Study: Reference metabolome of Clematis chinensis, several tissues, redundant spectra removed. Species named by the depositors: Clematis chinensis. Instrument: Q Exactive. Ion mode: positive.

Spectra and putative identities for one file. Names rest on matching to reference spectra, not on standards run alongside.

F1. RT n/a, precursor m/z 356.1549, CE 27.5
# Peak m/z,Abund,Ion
194.1021,13,
180.0864,21,
177.0755,171,C7H13O5+ (C6H13NO5 lost)
164.0422,75,
163.0388,55,C9H7O3+ (C4H19NO7 lost)
159.0649,51,C7H11O4+ (C6H15NO6 lost)
151.0627,30,
139.1719,10,
137.0601,11,
136.0476,13,
135.0440,17,
133.0284,16,
132.0733,16,
131.0703,999,C6H11O3+
127.0392,19,
117.0548,145,C5H9O3+
99.0443,98,C5H7O2+
97.0289,13,
91.0579,12,
89.0603,19,
85.0290,49,C4H5O2+
84.0813,16,
81.0337,11,
71.0499,12,
70.0659,28,
69.0341,18,
58.0659,14,
57.0343,410,C3H5O+
ID: C13H26NO10+; most likely C13H22O10 as [M+NH4]+. No structure assigned.

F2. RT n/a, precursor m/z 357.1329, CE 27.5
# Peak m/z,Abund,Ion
357.1327,325,C20H21O6+ precursor
339.1205,47,
327.1226,117,C19H19O5+ (CH2O lost)
325.1065,38,
311.1262,50,
297.1125,35,
279.1019,31,
205.0838,50,
205.0492,142,C11H9O4+ (C9H12O2 lost)
203.0707,50,C12H11O3+ (C8H10O3 lost)
175.0750,39,
161.0596,42,C10H9O2+ (C10H12O4 lost)
151.0389,188,C8H7O3+
149.0595,38,
143.0490,76,C10H7O+
137.0596,999,C8H9O2+
131.0490,37,
122.0366,72,
121.0648,34,
119.0492,31,
115.0541,31,
95.0859,30,
94.0417,30,
93.0704,29,
91.0544,54,C7H7+
81.0703,45,C6H9+
79.0547,29,
55.0186,31,
ID: Composition C20H21O6+; not identified further.

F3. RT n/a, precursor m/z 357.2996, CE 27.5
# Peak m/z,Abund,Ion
357.3011,223,C21H41O4+ precursor
339.2886,537,C21H39O3+ (H2O lost)
265.2527,736,C18H33O+ (C3H8O3 lost)
247.2419,802,C18H31+ (C3H10O4 lost)
163.1482,173,C12H19+ (C9H22O4 lost)
149.1325,378,C11H17+
135.1168,700,C10H15+
123.1169,129,C9H15+
121.1013,999,C9H13+
111.1172,150,C8H15+
111.0808,129,C7H11O+
109.1013,459,C8H13+
107.0857,492,C8H11+
97.1016,472,C7H13+
97.0652,369,C6H9O+
95.0860,958,C7H11+
93.0704,588,C7H9+
88.0762,163,
85.1018,148,C6H13+
83.0862,875,C6H11+
81.0705,944,C6H9+
79.0548,552,C6H7+
71.0862,332,C5H11+
69.0706,985,C5H9+
67.0550,733,C5H7+
57.0707,526,C4H9+
57.0342,176,C3H5O+
55.0550,815,C4H7+
ID: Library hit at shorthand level: MG 18:1 | C21H40O4 | [M+H]+.

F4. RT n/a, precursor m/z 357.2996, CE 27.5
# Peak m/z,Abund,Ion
357.2999,676,C21H41O4+ precursor
339.2893,456,C21H39O3+ (H2O lost)
265.2524,651,C18H33O+ (C3H8O3 lost)
247.2419,319,C18H31+ (C3H10O4 lost)
191.0012,148,
149.1325,187,C11H17+
135.1169,432,C10H15+
123.1169,160,C9H15+
121.1013,504,C9H13+
111.1172,134,C8H15+
109.1016,415,C8H13+
107.0856,281,C8H11+
106.0865,132,
97.1017,473,C7H13+
97.0654,245,C6H9O+
95.0861,635,C7H11+
93.0705,325,C7H9+
88.0762,386,
83.0862,682,C6H11+
81.0706,660,C6H9+
79.0549,321,C6H7+
71.0862,300,C5H11+
70.0658,222,
69.0707,999,C5H9+
67.0551,544,C5H7+
57.0707,506,C4H9+
57.0344,232,C3H5O+
55.0551,840,C4H7+
ID: MG 18:1, C21H40O4, [M+H]+ (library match). Class: monoacylglycerol.

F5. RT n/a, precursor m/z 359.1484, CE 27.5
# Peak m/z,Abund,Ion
359.1479,137,C20H23O6+ precursor
341.1377,137,C20H21O5+ (H2O lost)
323.1271,70,C20H19O4+ (2 H2O lost)
313.1427,154,C19H21O4+ (CH2O2 lost)
299.1281,43,C18H19O4+ (C2H4O2 lost)
283.0952,26,
271.0958,160,C16H15O4+ (C4H8O2 lost)
269.0808,64,C16H13O4+ (C4H10O2 lost)
257.0798,37,
245.0807,34,
243.0645,42,C14H11O4+ (C6H12O2 lost)
233.0808,29,
221.0440,33,
219.0651,121,C12H11O4+ (C8H12O2 lost)
217.0482,27,
206.0534,32,
205.0493,999,C11H9O4+ (C9H14O2 lost)
193.0494,40,C10H9O4+ (C10H14O2 lost)
190.0260,218,C10H6O4+•
162.0306,96,
161.0598,24,
137.0962,34,
131.0494,43,C9H7O+
121.0649,53,C8H9O+
109.1013,53,C8H13+
107.0857,27,
95.0860,24,
67.0549,34,
ID: C20H23O6+; most likely C20H22O6 as [M+H]+. No structure assigned.

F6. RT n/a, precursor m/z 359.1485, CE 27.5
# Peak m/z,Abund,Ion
359.1485,779,C20H23O6+ precursor
341.1379,529,C20H21O5+ (H2O lost)
331.1535,217,C19H23O5+ (CO lost)
327.1214,111,
326.1137,84,
314.1099,77,
313.1432,618,C19H21O4+ (CH2O2 lost)
313.1065,999,C18H17O5+ (C2H6O lost)
300.0988,237,C17H16O5+•
298.0831,111,C17H14O5+•
297.0762,94,C17H13O5+ (C3H10O lost)
283.0965,152,C17H15O4+ (C3H8O2 lost)
281.1171,88,C18H17O3+ (C2H6O3 lost)
281.0808,76,C17H13O4+ (C3H10O2 lost)
269.0805,151,C16H13O4+ (C4H10O2 lost)
265.0860,78,C17H13O3+ (C3H10O3 lost)
257.0799,93,C15H13O4+ (C5H10O2 lost)
255.0652,69,C15H11O4+ (C5H12O2 lost)
253.1222,80,C17H17O2+ (C3H6O4 lost)
253.0856,147,C16H13O3+ (C4H10O3 lost)
252.0777,80,
238.0983,87,
237.0908,90,C16H13O2+ (C4H10O4 lost)
223.0752,135,C15H11O2+ (C5H12O4 lost)
221.0958,111,C16H13O+ (C4H10O5 lost)
195.0800,99,C14H11O+ (C6H12O5 lost)
181.0493,270,C9H9O4+ (C11H14O2 lost)
167.0703,70,C9H11O3+ (C11H12O3 lost)
ID: C20H23O6+; most likely C20H22O6 as [M+H]+. No structure assigned. Class: 2-arylbenzofuran flavonoids.
Candidates for C20H22O6 [M+H]+, with the chance of each: COc1cc(-c2cc3cc(CCCO)cc(OC)c3o2)cc(OC)c1O, p=0.44; none of these, p=0.56

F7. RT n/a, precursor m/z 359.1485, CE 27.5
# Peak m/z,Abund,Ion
359.1481,490,C20H23O6+ precursor
341.1377,400,C20H21O5+ (H2O lost)
331.1522,97,
327.1222,490,C19H19O5+ (CH4O lost)
313.1429,223,C19H21O4+ (CH2O2 lost)
313.1063,286,C18H17O5+ (C2H6O lost)
299.1266,107,
283.0964,122,C17H15O4+ (C3H8O2 lost)
281.1170,85,C18H17O3+ (C2H6O3 lost)
281.0806,78,C17H13O4+ (C3H10O2 lost)
271.0955,155,C16H15O4+ (C4H8O2 lost)
269.0800,78,C16H13O4+ (C4H10O2 lost)
257.0812,86,C15H13O4+ (C5H10O2 lost)
253.1220,79,C17H17O2+ (C3H6O4 lost)
253.0856,316,C16H13O3+ (C4H10O3 lost)
245.0809,76,C14H13O4+ (C6H10O2 lost)
240.0779,153,C15H12O3+•
239.0701,93,C15H11O3+ (C5H12O3 lost)
223.0751,81,C15H11O2+ (C5H12O4 lost)
219.0640,85,
217.0493,95,C12H9O4+ (C8H14O2 lost)
210.0666,85,
205.0493,999,C11H9O4+ (C9H14O2 lost)
195.0808,89,C14H11O+ (C6H12O5 lost)
190.0258,178,C10H6O4+•
162.0311,86,
121.0647,86,C8H9O+
121.0285,137,C7H5O2+
ID: Composition C20H23O6+; not identified further.

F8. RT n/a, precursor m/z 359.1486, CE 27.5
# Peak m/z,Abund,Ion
359.1478,229,C20H23O6+ precursor
341.1375,269,C20H21O5+ (H2O lost)
327.1229,76,C19H19O5+ (CH4O lost)
323.1282,52,C20H19O4+ (2 H2O lost)
313.1431,55,C19H21O4+ (CH2O2 lost)
313.1069,63,C18H17O5+ (C2H6O lost)
301.1074,51,C17H17O5+ (C3H6O lost)
299.1270,83,C18H19O4+ (C2H4O2 lost)
283.0966,82,C17H15O4+ (C3H8O2 lost)
271.0959,200,C16H15O4+ (C4H8O2 lost)
257.0808,85,C15H13O4+ (C5H10O2 lost)
253.0867,56,C16H13O3+ (C4H10O3 lost)
245.0809,66,C14H13O4+ (C6H10O2 lost)
243.0641,73,
229.0494,51,C13H9O4+ (C7H14O2 lost)
221.0440,145,C11H9O5+ (C9H14O lost)
219.0646,91,C12H11O4+ (C8H12O2 lost)
205.0494,999,C11H9O4+ (C9H14O2 lost)
190.0258,157,C10H6O4+•
165.0546,48,C9H9O3+ (C11H14O3 lost)
162.0309,72,
161.0596,54,C10H9O2+ (C10H14O4 lost)
127.1118,54,C8H15O+
121.0646,78,C8H9O+
109.1015,225,C8H13+
85.0653,49,C5H9O+
81.0704,58,C6H9+
67.0549,49,C5H7+
ID: C20H23O6+; most likely C20H22O6 as [M+H]+. No structure assigned.

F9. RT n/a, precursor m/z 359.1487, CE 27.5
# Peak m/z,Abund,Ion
273.0741,22,
272.0987,26,
271.0962,430,C16H15O4+ (C4H8O2 lost)
238.0421,22,
237.0764,16,
237.0390,407,C11H9O6+ (C9H14 lost)
235.0602,36,
222.0155,232,C10H6O6+•
220.0316,42,
219.0645,88,C12H11O4+ (C8H12O2 lost)
219.0286,999,C11H7O5+ (C9H16O lost)
205.0495,163,C11H9O4+ (C9H14O2 lost)
204.0415,135,C11H8O4+•
204.0052,51,
194.0210,193,C9H6O5+•
191.0333,54,C10H7O4+ (C10H16O2 lost)
190.0259,25,
176.0466,71,
176.0105,45,
163.0387,65,C9H7O3+ (C11H16O3 lost)
162.0311,15,
148.0148,38,
125.0959,35,
121.0649,16,
107.0858,15,
107.0493,32,
81.0706,17,
79.0547,22,
ID: C20H23O6+; most likely C20H22O6 as [M+H]+. No structure assigned.

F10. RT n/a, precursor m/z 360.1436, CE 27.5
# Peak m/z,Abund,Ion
360.1425,222,C19H22NO6+ precursor
343.1157,44,
342.1321,50,
325.1076,64,C19H17O5+ (H2O + NH3 lost)
209.1001,38,
208.0965,999,C11H14NO3+ (C8H8O3 lost)
191.0699,626,C11H11O3+ (C8H11NO3 lost)
190.0860,119,C11H12NO2+ (C8H10O4 lost)
190.0489,43,
181.0858,38,
179.0694,61,
173.0594,83,C11H9O2+ (C8H13NO4 lost)
166.0863,45,C9H12NO2+ (C10H10O4 lost)
165.0544,53,C9H9O3+ (C10H13NO3 lost)
163.0751,394,C10H11O2+ (C9H11NO4 lost)
148.0386,47,C8H6NO2+
147.0438,82,C9H7O2+
145.0647,40,C10H9O+
137.0592,40,C8H9O2+
136.0757,38,
135.0801,41,C9H11O+
131.0490,163,C9H7O+
123.0441,906,C7H7O2+
121.0650,38,
117.0698,40,C9H9+
103.0543,57,C8H7+
85.0290,66,C4H5O2+
70.0658,58,C4H8N+
ID: Composition C19H22NO6+; not identified further. Class: Flavonoids.

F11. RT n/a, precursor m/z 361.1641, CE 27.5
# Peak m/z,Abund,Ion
343.1547,70,C20H23O5+ (H2O lost)
325.1424,57,C20H21O4+ (2 H2O lost)
313.1432,34,
303.1217,68,C17H19O5+ (C3H6O lost)
285.1121,73,C17H17O4+ (C3H8O2 lost)
273.1127,27,
245.0795,29,
233.0811,15,
219.0650,95,C12H11O4+ (C8H14O2 lost)
206.0526,41,
205.0494,999,C11H9O4+ (C9H16O2 lost)
190.0257,133,C10H6O4+•
177.0549,31,
162.0310,54,
159.0437,16,
149.0600,26,
131.0494,23,
121.0648,40,C8H9O+
105.0713,11,
97.9625,11,
93.0704,15,
69.8924,39,
58.9433,11,
58.9230,11,
ID: C20H25O6+; most likely C20H24O6 as [M+H]+. No structure assigned. Class: Coumarins and derivatives.

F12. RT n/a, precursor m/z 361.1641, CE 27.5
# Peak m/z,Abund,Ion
361.1631,22,C20H25O6+ precursor
343.1532,129,C20H23O5+ (H2O lost)
325.1433,60,C20H21O4+ (2 H2O lost)
289.1067,13,
273.1136,32,
261.1124,20,
259.0961,17,
247.0594,18,
245.0820,20,
219.0650,93,C12H11O4+ (C8H14O2 lost)
217.0495,15,
206.0531,44,
205.0494,999,C11H9O4+ (C9H16O2 lost)
193.0496,27,
190.0260,165,C10H6O4+•
177.0553,17,
162.0308,79,
159.0439,21,
149.0599,20,
134.0361,13,
133.1013,19,
131.0495,36,
121.0649,48,C8H9O+
107.0862,17,
91.0547,14,
83.0497,44,C5H7O+
81.0706,12,
55.0550,12,
ID: C20H25O6+; most likely C20H24O6 as [M+H]+. No structure assigned. Class: Coumarins and derivatives.

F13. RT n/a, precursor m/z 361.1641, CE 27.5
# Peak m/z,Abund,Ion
343.1536,125,C20H23O5+ (H2O lost)
333.1336,91,C18H21O6+ (C2H4 lost)
329.1004,36,
325.1430,61,C20H21O4+ (2 H2O lost)
301.1075,65,C17H17O5+ (C3H8O lost)
273.1119,112,C16H17O4+ (C4H8O2 lost)
261.1121,35,
245.0814,33,
241.0854,34,
219.0651,96,C12H11O4+ (C8H14O2 lost)
207.0654,44,C11H11O4+ (C9H14O2 lost)
206.0529,40,
205.0493,999,C11H9O4+ (C9H16O2 lost)
193.0497,32,
190.0257,176,C10H6O4+•
181.0853,30,
181.0493,539,C9H9O4+ (C11H16O2 lost)
179.0699,30,
171.0652,33,
167.0704,34,
162.0311,84,
153.0547,56,C8H9O3+
131.0493,49,C9H7O+
121.0649,105,C8H9O+
91.0548,39,
85.0290,37,
83.0496,55,C5H7O+
65.0394,50,C5H5+
ID: C20H25O6+; most likely C20H24O6 as [M+H]+. No structure assigned. Class: Coumarins and derivatives.

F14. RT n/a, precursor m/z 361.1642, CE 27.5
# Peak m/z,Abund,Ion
361.1624,69,C20H25O6+ precursor
343.1529,244,C20H23O5+ (H2O lost)
331.1530,33,
325.1440,154,C20H21O4+ (2 H2O lost)
285.1128,74,C17H17O4+ (C3H8O2 lost)
273.1110,137,
271.0969,84,C16H15O4+ (C4H10O2 lost)
263.0910,33,
257.0804,66,C15H13O4+ (C5H12O2 lost)
245.0805,72,C14H13O4+ (C6H12O2 lost)
229.0873,30,
221.0439,553,C11H9O5+ (C9H16O lost)
219.0643,118,
217.0504,31,
206.0507,45,
205.0493,999,C11H9O4+ (C9H16O2 lost)
193.0502,40,C10H9O4+ (C10H16O2 lost)
190.0260,193,C10H6O4+•
189.0537,32,
165.0546,268,C9H9O3+ (C11H16O3 lost)
162.0307,60,
149.0589,33,
137.0596,44,C8H9O2+
131.0490,55,C9H7O+
121.0647,69,C8H9O+
109.0651,53,C7H9O+
107.0857,33,
91.0547,29,
ID: C20H25O6+; most likely C20H24O6 as [M+H]+. No structure assigned. Class: Coumarins and derivatives.

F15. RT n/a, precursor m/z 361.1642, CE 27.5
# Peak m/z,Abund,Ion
317.1383,205,C18H21O5+ (C2H4O lost)
315.1220,138,C18H19O5+ (C2H6O lost)
285.1116,351,C17H17O4+ (C3H8O2 lost)
283.0965,165,C17H15O4+ (C3H10O2 lost)
257.1169,184,C16H17O3+ (C4H8O3 lost)
253.0856,131,
225.0906,198,C15H13O2+ (C5H12O4 lost)
207.1015,140,C12H15O3+ (C8H10O3 lost)
195.0802,131,C14H11O+ (C6H14O5 lost)
189.0907,740,C12H13O2+ (C8H12O4 lost)
181.0857,999,C10H13O3+ (C10H12O3 lost)
174.0673,141,C11H10O2+•
167.0704,676,C9H11O3+ (C11H14O3 lost)
166.0623,139,C9H10O3+•
163.0753,205,C10H11O2+ (C10H14O4 lost)
161.0597,408,C10H9O2+
157.0648,222,C11H9O+
153.0546,169,C8H9O3+
151.0752,235,C9H11O2+
137.0596,190,C8H9O2+
129.0699,326,C10H9+
121.0649,232,C8H9O+
107.0494,352,C7H7O+
105.0701,127,C8H9+
95.0495,136,C6H7O+
93.0703,123,C7H9+
91.0546,226,C7H7+
79.0549,166,C6H7+
ID: Composition C20H25O6+; not identified further.

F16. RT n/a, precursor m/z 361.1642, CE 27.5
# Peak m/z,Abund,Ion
317.1384,190,C18H21O5+ (C2H4O lost)
315.1227,131,C18H19O5+ (C2H6O lost)
285.1116,310,C17H17O4+ (C3H8O2 lost)
283.1328,123,C18H19O3+ (C2H6O3 lost)
257.1172,159,C16H17O3+ (C4H8O3 lost)
253.0865,148,
225.0909,167,C15H13O2+ (C5H12O4 lost)
207.1018,114,C12H15O3+ (C8H10O3 lost)
189.0909,682,C12H13O2+ (C8H12O4 lost)
181.0858,999,C10H13O3+ (C10H12O3 lost)
174.0676,114,C11H10O2+•
167.0703,659,C9H11O3+ (C11H14O3 lost)
166.0626,114,C9H10O3+•
165.0908,116,C10H13O2+ (C10H12O4 lost)
163.0749,180,C10H11O2+ (C10H14O4 lost)
161.0595,278,C10H9O2+
157.0647,191,C11H9O+
153.0548,176,C8H9O3+
151.0755,193,C9H11O2+
137.0597,215,C8H9O2+
131.0857,123,C10H11+
129.0699,255,C10H9+
121.0649,212,C8H9O+
107.0495,329,C7H7O+
103.0546,137,C8H7+
93.0704,122,C7H9+
91.0547,231,C7H7+
79.0549,139,C6H7+
ID: Composition C20H25O6+; not identified further.

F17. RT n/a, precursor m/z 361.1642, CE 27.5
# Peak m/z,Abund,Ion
361.1603,86,
343.1533,254,C20H23O5+ (H2O lost)
325.1437,76,C20H21O4+ (2 H2O lost)
317.1383,77,C18H21O5+ (C2H4O lost)
285.1111,67,C17H17O4+ (C3H8O2 lost)
245.0809,82,C14H13O4+ (C6H12O2 lost)
221.0438,64,C11H9O5+ (C9H16O lost)
219.0651,64,C12H11O4+ (C8H14O2 lost)
207.0295,66,C10H7O5+ (C10H18O lost)
205.0493,999,C11H9O4+ (C9H16O2 lost)
195.0650,76,C10H11O4+ (C10H14O2 lost)
190.0258,209,C10H6O4+•
189.0910,150,C12H13O2+ (C8H12O4 lost)
181.0855,251,C10H13O3+ (C10H12O3 lost)
167.0703,211,C9H11O3+ (C11H14O3 lost)
162.0305,70,
161.0597,106,C10H9O2+
137.0596,117,C8H9O2+
135.1166,77,C10H15+
129.0700,64,C10H9+
121.0648,128,C8H9O+
107.0859,74,C8H11+
107.0494,75,C7H7O+
105.0700,95,C8H9+
93.0703,92,C7H9+
91.0547,137,C7H7+
81.0703,63,C6H9+
79.0547,78,C6H7+
ID: Composition C20H25O6+; not identified further.

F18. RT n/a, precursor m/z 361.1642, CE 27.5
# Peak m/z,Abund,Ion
361.1611,281,C20H25O6+ precursor
317.1376,192,C18H21O5+ (C2H4O lost)
287.1271,202,C17H19O4+ (C3H6O2 lost)
285.1108,354,
257.1172,210,C16H17O3+ (C4H8O3 lost)
253.0854,242,
225.0916,240,C15H13O2+ (C5H12O4 lost)
223.0743,189,
207.1015,347,C12H15O3+ (C8H10O3 lost)
189.0909,937,C12H13O2+ (C8H12O4 lost)
181.0857,999,C10H13O3+ (C10H12O3 lost)
167.0704,847,C9H11O3+ (C11H14O3 lost)
163.0753,316,C10H11O2+ (C10H14O4 lost)
161.0964,212,C11H13O+
161.0595,866,C10H9O2+
157.0644,198,C11H9O+
151.0751,470,C9H11O2+
149.0592,199,C9H9O2+
137.0597,766,C8H9O2+
131.0493,190,C9H7O+
129.0700,399,C10H9+
121.0651,269,C8H9O+
107.0494,580,C7H7O+
105.0701,193,C8H9+
95.0495,192,C6H7O+
93.0702,221,C7H9+
91.0546,404,C7H7+
79.0549,276,C6H7+
ID: Composition C20H25O6+; not identified further.

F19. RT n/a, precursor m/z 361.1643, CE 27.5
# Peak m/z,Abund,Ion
317.1376,160,C18H21O5+ (C2H4O lost)
287.1264,213,
285.1111,327,
253.0850,174,
207.1011,415,C12H15O3+ (C8H10O3 lost)
189.0908,999,C12H13O2+ (C8H12O4 lost)
181.0858,908,C10H13O3+ (C10H12O3 lost)
177.0914,161,C11H13O2+ (C9H12O4 lost)
174.0677,149,C11H10O2+•
167.0703,579,C9H11O3+ (C11H14O3 lost)
163.0752,358,C10H11O2+ (C10H14O4 lost)
161.0959,218,C11H13O+
161.0597,876,C10H9O2+
157.0650,177,C11H9O+
151.0754,600,C9H11O2+
149.0596,148,C9H9O2+
137.0596,921,C8H9O2+
131.0491,152,C9H7O+
129.0698,295,C10H9+
121.0649,261,C8H9O+
119.0494,156,C8H7O+
107.0494,408,C7H7O+
105.0703,150,C8H9+
103.0548,155,C8H7+
95.0498,182,C6H7O+
91.0547,410,C7H7+
86.0970,154,
79.0547,165,C6H7+
ID: The ion is best explained as C20H25O6+.

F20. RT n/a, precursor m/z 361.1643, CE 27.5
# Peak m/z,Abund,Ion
361.1649,44,C20H25O6+ precursor
343.1537,235,C20H23O5+ (H2O lost)
325.1431,62,C20H21O4+ (2 H2O lost)
273.1127,61,C16H17O4+ (C4H8O2 lost)
257.0806,82,C15H13O4+ (C5H12O2 lost)
245.0806,79,C14H13O4+ (C6H12O2 lost)
233.0808,23,
229.0863,43,C14H13O3+ (C6H12O3 lost)
221.0434,44,
219.0652,85,C12H11O4+ (C8H14O2 lost)
206.0522,48,
205.0495,999,C11H9O4+ (C9H16O2 lost)
193.0501,22,
190.0257,165,C10H6O4+•
189.0544,25,
177.0545,33,
167.0707,22,
162.0310,85,
161.0601,27,
149.0600,40,C9H9O2+
131.0492,42,C9H7O+
121.0651,55,C8H9O+
109.1016,22,
107.0858,29,
105.0702,21,
93.0702,43,C7H9+
91.0547,29,
83.0497,33,
ID: C20H25O6+; most likely C20H24O6 as [M+H]+. No structure assigned. Class: Coumarins and derivatives.

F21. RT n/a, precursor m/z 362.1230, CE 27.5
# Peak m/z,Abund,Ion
362.1190,136,
345.0963,462,C18H17O7+ (NH3 lost)
327.0858,999,C18H15O6+ (H2O + NH3 lost)
281.0798,248,
263.0699,138,C17H11O3+ (CH9NO4 lost)
253.0860,156,C16H13O3+ (C2H7NO4 lost)
235.0745,180,C16H11O2+ (C2H9NO5 lost)
207.0808,130,C15H11O+ (C3H9NO6 lost)
183.1015,298,C10H15O3+ (C8H5NO4 lost)
181.0641,191,C13H9O+ (C5H11NO6 lost)
177.0544,178,C10H9O3+ (C8H11NO4 lost)
176.0469,162,C10H8O3+•
165.0909,292,C10H13O2+ (C8H7NO5 lost)
151.0388,604,C8H7O3+
147.0439,229,C9H7O2+
137.0596,782,C8H9O2+
133.0648,289,C9H9O+
133.0283,691,C8H5O2+
130.0650,768,
123.0441,713,C7H7O2+
121.0649,162,C8H9O+
109.0287,135,C6H5O2+
105.0702,143,C8H9+
95.0496,234,C6H7O+
85.0290,174,C4H5O2+
81.0340,121,C5H5O+
79.0548,749,C6H7+
55.0186,130,C3H3O+
ID: Composition C18H20NO7+; not identified further.

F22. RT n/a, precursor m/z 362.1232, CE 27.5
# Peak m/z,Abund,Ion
345.0970,549,C18H17O7+ (NH3 lost)
327.0860,971,C18H15O6+ (H2O + NH3 lost)
309.0755,239,C18H13O5+ (2 H2O + NH3 lost)
299.0911,134,C17H15O5+ (CH5NO2 lost)
281.0808,357,C17H13O4+ (CH7NO3 lost)
263.0705,188,C17H11O3+ (CH9NO4 lost)
253.0854,286,C16H13O3+ (C2H7NO4 lost)
235.0751,393,C16H11O2+ (C2H9NO5 lost)
217.0649,282,C16H9O+ (C2H11NO6 lost)
211.0745,131,
207.0810,205,C15H11O+ (C3H9NO6 lost)
183.0441,132,C12H7O2+ (C6H13NO5 lost)
181.0649,252,C13H9O+ (C5H11NO6 lost)
179.0851,167,C14H11+ (C4H9NO7 lost)
151.0389,521,C8H7O3+
147.0439,259,C9H7O2+
137.0595,156,C8H9O2+
133.0284,999,C8H5O2+
129.0702,184,C10H9+
123.0443,529,C7H7O2+
121.0649,159,C8H9O+
120.0809,211,
116.0707,150,
97.0288,132,C5H5O2+
95.0496,236,C6H7O+
79.0548,544,C6H7+
60.0452,168,
55.0186,147,C3H3O+
ID: Composition C18H20NO7+; not identified further.
